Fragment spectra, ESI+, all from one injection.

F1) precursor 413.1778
97.9030 Th / 4; 195.0627 Th / 10 C8H12NaO4+; 209.0780 Th / 52 C9H14NaO4+; 227.0884 Th / 100 C9H16NaO5+; 295.1147 Th / 58 C13H20NaO6+; 301.1434 Th / 6; 309.1313 Th / 18; 313.1251 Th / 30 C13H22NaO7+; 327.1407 Th / 40 C14H24NaO7+ loss of C4H6O2; 413.1759 Th / 31 C18H30NaO9+ precursor
ID: Ion C18H30NaO9+, likely [M+Na]+ of C18H30O9; structure open. Eluted at 727 s.

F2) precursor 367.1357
195.0625 Th / 44 C8H12NaO4+; 281.0992 Th / 73 C12H18NaO6+ loss of C4H6O2; 367.1358 Th / 100 C16H24NaO8+ precursor
ID: Composition C16H24NaO8+; not identified further. Eluted at 766 s.

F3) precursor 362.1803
69.0332 Th / 100 C4H5O+; 87.0436 Th / 11 C4H7O2+; 155.0700 Th / 35 C8H11O3+; 173.0804 Th / 4
ID: Ion C16H28NO8+, likely [M+NH4]+ of C16H24O8; structure open. Eluted at 767 s.
Chance of each structure for C16H24O8 [M+NH4]+: CC1CC(=O)OC(C)CC(=O)OC(C)CC(=O)OC(C)CC(=O)O1, p=0.48 | CC=CC(=O)OC(C)CC(=O)OC(C)CC(=O)OC(C)CC(=O)O (in silico), p=0.03 | other, p=0.49

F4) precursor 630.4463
98.0960 Th / 37 C6H12N+; 124.1118 Th / 36 C8H14N+; 150.1273 Th / 21 C10H16N+; 168.1378 Th / 49 C10H18NO+; 258.1848 Th / 35 C17H24NO+; 276.1950 Th / 40 C17H26NO2+; 304.1890 Th / 15 C18H26NO3+; 594.4244 Th / 74 C36H56N3O4+ loss of 2 H2O; 612.4359 Th / 100 C36H58N3O5+ loss of H2O; 630.4458 Th / 33 C36H60N3O6+ precursor
ID: Composition C36H60N3O6+; not identified further. Eluted at 778 s.

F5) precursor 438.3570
264.2680 Th / 100 C18H34N+; 332.3302 Th / 5 C23H42N+; 402.3357 Th / 3; 420.3461 Th / 34 C26H46NO3+ loss of H2O; 438.3568 Th / 20 C26H48NO4+ precursor
ID: Composition C26H48NO4+; not identified further. Eluted at 820 s.

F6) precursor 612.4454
156.1016 Th / 73 C8H14NO2+; 196.1327 Th / 20 C11H18NO2+; 250.1788 Th / 23 C15H24NO2+; 292.1892 Th / 26 C17H26NO3+; 310.2005 Th / 100 C17H28NO4+; 516.4048 Th / 21 C32H54NO4+ loss of C2H8O4; 534.4153 Th / 22 C32H56NO5+ loss of C2H6O3; 558.4138 Th / 69 C34H56NO5+ loss of 3 H2O; 576.4241 Th / 65 C34H58NO6+ loss of 2 H2O; 594.4360 Th / 29 C34H60NO7+ loss of H2O
ID: Composition C34H62NO8+; not identified further. Eluted at 838 s.

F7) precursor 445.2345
79.0539 Th / 54 C6H7+; 81.0692 Th / 41 C6H9+; 91.0540 Th / 91 C7H7+; 93.0695 Th / 50 C7H9+; 105.0694 Th / 58 C8H9+; 107.0852 Th / 50 C8H11+; 109.1006 Th / 36 C8H13+; 117.0690 Th / 37 C9H9+; 133.1008 Th / 100 C10H13+; 159.1166 Th / 73 C12H15+
ID: Formula only (level 4): C23H37ClO6, [M+H]+. Eluted at 851 s.

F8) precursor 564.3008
101.0594 Th / 4; 111.0437 Th / 6 C6H7O2+; 129.0544 Th / 13 C6H9O3+; 147.0650 Th / 10 C6H11O4+; 183.1013 Th / 6 C10H15O3+; 201.1118 Th / 100 C10H17O4+; 255.1590 Th / 3; 273.1694 Th / 4 C14H25O5+; 401.2164 Th / 19 C20H33O8+
ID: Composition C26H46NO12+; not identified further. Class: Carboxylic acids and derivatives. Eluted at 903 s.

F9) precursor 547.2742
101.0593 Th / 7 C5H9O2+; 111.0437 Th / 7 C6H7O2+; 129.0543 Th / 22 C6H9O3+; 147.0649 Th / 13 C6H11O4+; 183.1012 Th / 6 C10H15O3+; 201.1118 Th / 100 C10H17O4+; 255.1587 Th / 3; 273.1688 Th / 4 C14H25O5+; 401.2160 Th / 10 C20H33O8+
ID: Ion C26H43O12+, likely [M+H]+ of C26H42O12; structure open. Class: Carboxylic acids and derivatives. Eluted at 904 s.
Chance of each structure for C26H42O12 [M+H]+: O=C(O)CCCCC(=O)OCCCCOC(=O)CCCCC(=O)OCCCCOC(=O)CCCCC(=O)O (in silico), p=0.16 | other, p=0.84

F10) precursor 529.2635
83.0488 Th / 6 C5H7O+; 101.0593 Th / 19 C5H9O2+; 111.0437 Th / 22 C6H7O2+; 129.0543 Th / 50 C6H9O3+; 147.0649 Th / 24 C6H11O4+; 183.1013 Th / 15 C10H15O3+; 201.1118 Th / 100 C10H17O4+; 202.1152 Th / 6; 255.1588 Th / 5 C14H23O4+; 401.2163 Th / 4
ID: Ion formula probably C26H41O11+. This ion alone may not settle the call. Eluted at 905 s.

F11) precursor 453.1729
195.0626 Th / 37 C8H12NaO4+; 202.9102 Th / 5; 210.1851 Th / 10; 281.0994 Th / 100 C12H18NaO6+; 367.1359 Th / 53 C16H24NaO8+ loss of C4H6O2; 453.1725 Th / 45 C20H30NaO10+ precursor
ID: Ion C20H30NaO10+, likely [M+Na]+ of C20H30O10; structure open. Class: Carboxylic acids and derivatives. Eluted at 971 s.
Chance of each structure for C20H30O10 [M+Na]+: CC1CC(=O)OC(C)CC(=O)OC(C)CC(=O)OC(C)CC(=O)OC(C)CC(=O)O1, p=0.51 | CCC1OC(=O)C(CC)OC(=O)C(CC)OC(=O)C(CC)OC(=O)C(CC)OC1=O, p=0.04 | other, p=0.45

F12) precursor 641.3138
129.0546 Th / 7 C6H9O3+; 201.1121 Th / 15 C10H17O4+; 273.1696 Th / 14 C14H25O5+; 369.1521 Th / 36 C16H26NaO8+; 370.1555 Th / 7; 423.1989 Th / 18 C20H32NaO8+; 441.2094 Th / 38; 442.2131 Th / 9; 495.2564 Th / 15; 641.3141 Th / 100 C30H50NaO13+ precursor
ID: Ion C30H50NaO13+, likely [M+Na]+ of C30H50O13; structure open. Eluted at 994 s.

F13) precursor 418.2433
101.0596 Th / 5 C5H9O2+; 111.0438 Th / 9 C6H7O2+; 129.0545 Th / 24 C6H9O3+; 147.0651 Th / 16 C6H11O4+; 183.1015 Th / 11 C10H15O3+; 201.1120 Th / 100 C10H17O4+; 255.1590 Th / 10 C14H23O4+; 273.1695 Th / 17 C14H25O5+; 401.2167 Th / 42 C20H33O8+ loss of NH3
ID: Composition C20H36NO8+; not identified further. Eluted at 996 s.

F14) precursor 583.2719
101.0594 Th / 10 C5H9O2+; 129.0545 Th / 4 C6H9O3+; 201.1116 Th / 6 C10H17O4+; 215.1275 Th / 15 C11H19O4+; 369.1512 Th / 24 C16H26NaO8+; 383.1672 Th / 33 C17H28NaO8+; 423.1983 Th / 12 C20H32NaO8+; 437.2128 Th / 10 C21H34NaO8+; 455.2232 Th / 5 C21H36NaO9+; 583.2710 Th / 100 C27H44NaO12+ precursor
ID: Ion C27H44NaO12+, likely [M+Na]+ of C27H44O12; structure open. Class: Carboxylic acids and derivatives. Eluted at 1035 s.

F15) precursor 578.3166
111.0438 Th / 12 C6H7O2+; 129.0544 Th / 29 C6H9O3+; 143.0701 Th / 10 C7H11O3+; 147.0651 Th / 11 C6H11O4+; 161.0808 Th / 11 C7H13O4+; 183.1013 Th / 9 C10H15O3+; 201.1120 Th / 87 C10H17O4+; 215.1276 Th / 100 C11H19O4+; 401.2164 Th / 12 C20H33O8+; 415.2322 Th / 13 C21H35O8+
ID: Ion C27H48NO12+, likely [M+NH4]+ of C27H44O12; structure open. Class: Carboxylic acids and derivatives. Eluted at 1038 s.
Chance of each structure for C27H44O12 [M+NH4]+: COC(=O)CCCCC(=O)OCCCCOC(=O)CCCCC(=O)OCCCCOC(=O)CCCCC(=O)O (in silico), p=0.15 | other, p=0.85

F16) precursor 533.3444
319.2245 Th / 25 C18H32NaO3+; 333.1664 Th / 13 C17H26NaO5+; 351.1772 Th / 22 C17H28NaO6+; 371.2408 Th / 8 C20H35O6+; 453.3366 Th / 9; 471.3428 Th / 11 C28H48NaO4+ loss of CH2O3; 487.3383 Th / 6 C28H48NaO5+ loss of CH2O2; 497.3228 Th / 30; 515.3337 Th / 65 C29H48NaO6+ loss of H2O; 533.3442 Th / 100 C29H50NaO7+ precursor
ID: Ion C29H50NaO7+, likely [M+Na]+ of C29H50O7; structure open. Eluted at 1046 s.
Chance of each structure for C29H50O7 [M+Na]+: CCC(C)CC(C=C(C)C(O)C(C)C=CC(O)C(C)C=CC(O)C(C)C=CC(O)C(C)C(=O)O)CO, p=0.08 | CC(C)=CC=CC(C)CC=CC(C)C1CCCC(O)C(O)C(O)CC(C)C(O)CC(O)CCC(=O)O1, p=0.05 | other, p=0.87

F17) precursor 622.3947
156.1019 Th / 31 C8H14NO2+; 166.1221 Th / 15 C10H16NO+; 240.1589 Th / 15 C13H22NO3+; 426.3367 Th / 42 C28H44NO2+; 444.3469 Th / 57 C28H46NO3+; 500.3732 Th / 67 C31H50NO4+; 518.3835 Th / 100 C31H52NO5+; 560.3977 Th / 11; 578.4050 Th / 59 C33H56NO7+ loss of CO2; 622.3951 Th / 41 C34H56NO9+ precursor
ID: Composition C34H56NO9+; not identified further. Eluted at 1051 s.

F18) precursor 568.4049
57.0332 Th / 100 C3H5O+; 59.0488 Th / 20 C3H7O+; 81.0695 Th / 29 C6H9+; 97.0641 Th / 14 C6H9O+; 99.0800 Th / 39 C6H11O+; 101.0591 Th / 19 C5H9O2+; 115.0749 Th / 65 C6H11O2+; 117.0899 Th / 12 C6H13O2+; 145.0858 Th / 96 C7H13O3+; 157.1219 Th / 77 C9H17O2+
ID: Ion C28H58NO10+, likely [M+NH4]+ of C28H54O10; structure open. Eluted at 1082 s.

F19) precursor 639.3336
125.0958 Th / 29 C8H13O+; 189.1115 Th / 21 C9H17O4+; 203.1279 Th / 13 C10H19O4+; 211.0935 Th / 84 C9H16NaO4+; 225.1092 Th / 100 C10H18NaO4+; 227.1273 Th / 54 C12H19O4+; 429.2444 Th / 15 C20H38NaO8+; 437.2133 Th / 57 C21H34NaO8+; 451.2296 Th / 100 C22H36NaO8+; 639.3318 Th / 28 C31H52NaO12+ precursor
ID: Ion C31H52NaO12+, likely [M+Na]+ of C31H52O12; structure open. Class: Glycerolipids. Eluted at 1101 s.

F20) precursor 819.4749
146.9815 Th / 46; 203.0423 Th / 9; 221.0549 Th / 24 C6H15NaO5P+; 303.8525 Th / 4; 321.1430 Th / 79 C12H27NaO6P+; 395.0321 Th / 4; 421.2314 Th / 100 C18H39NaO7P+; 434.1064 Th / 4; 457.5476 Th / 4; 641.5984 Th / 4
ID: Composition C36H78NaO14P2+; not identified further. Class: Organic phosphoric acids and derivatives. Eluted at 1132 s.

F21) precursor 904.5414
139.0754 Th / 33 C8H11O2+; 149.0959 Th / 43 C10H13O+; 161.0963 Th / 54 C11H13O+; 167.1057 Th / 35 C10H15O2+; 177.0912 Th / 41 C11H13O2+; 195.1016 Th / 100 C11H15O3+; 213.1118 Th / 88 C11H17O4+; 257.1532 Th / 51 C17H21O2+; 275.1642 Th / 34 C17H23O3+; 335.1478 Th / 33 C18H23O6+
ID: Ion C49H78NO14+, likely [M+NH4]+ of C49H74O14; structure open. Eluted at 1178 s.

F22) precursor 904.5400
133.1008 Th / 29 C10H13+; 139.0752 Th / 38 C8H11O2+; 149.0957 Th / 43 C10H13O+; 161.0957 Th / 48 C11H13O+; 167.1065 Th / 33 C10H15O2+; 177.0907 Th / 47 C11H13O2+; 195.1012 Th / 91 C11H15O3+; 213.1116 Th / 100 C11H17O4+; 257.1528 Th / 44 C17H21O2+; 275.1633 Th / 32 C17H23O3+
ID: Ion C49H78NO14+, likely [M+NH4]+ of C49H74O14; structure open. Eluted at 1209 s.

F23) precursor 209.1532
81.0695 Th / 49 C6H9+; 93.0694 Th / 17 C7H9+; 95.0851 Th / 63 C7H11+; 107.0852 Th / 32 C8H11+; 109.1008 Th / 18 C8H13+; 149.1321 Th / 37 C11H17+ loss of C2H4O2; 163.1477 Th / 18 C12H19+ loss of CH2O2; 173.1322 Th / 40 C13H17+ loss of 2 H2O; 191.1428 Th / 30 C13H19O+ loss of H2O; 209.1530 Th / 100 C13H21O2+ precursor
ID: Composition C13H21O2+; not identified further. Eluted at 1264 s.

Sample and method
Source given for the study: environmental samples
Instrument: Q Exactive
Preparation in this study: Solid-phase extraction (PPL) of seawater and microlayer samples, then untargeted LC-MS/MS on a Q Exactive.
Material: sea surface microlayer
Setting: seaspray mesocosm
Extract: solid-phase extraction (PPL)
Title: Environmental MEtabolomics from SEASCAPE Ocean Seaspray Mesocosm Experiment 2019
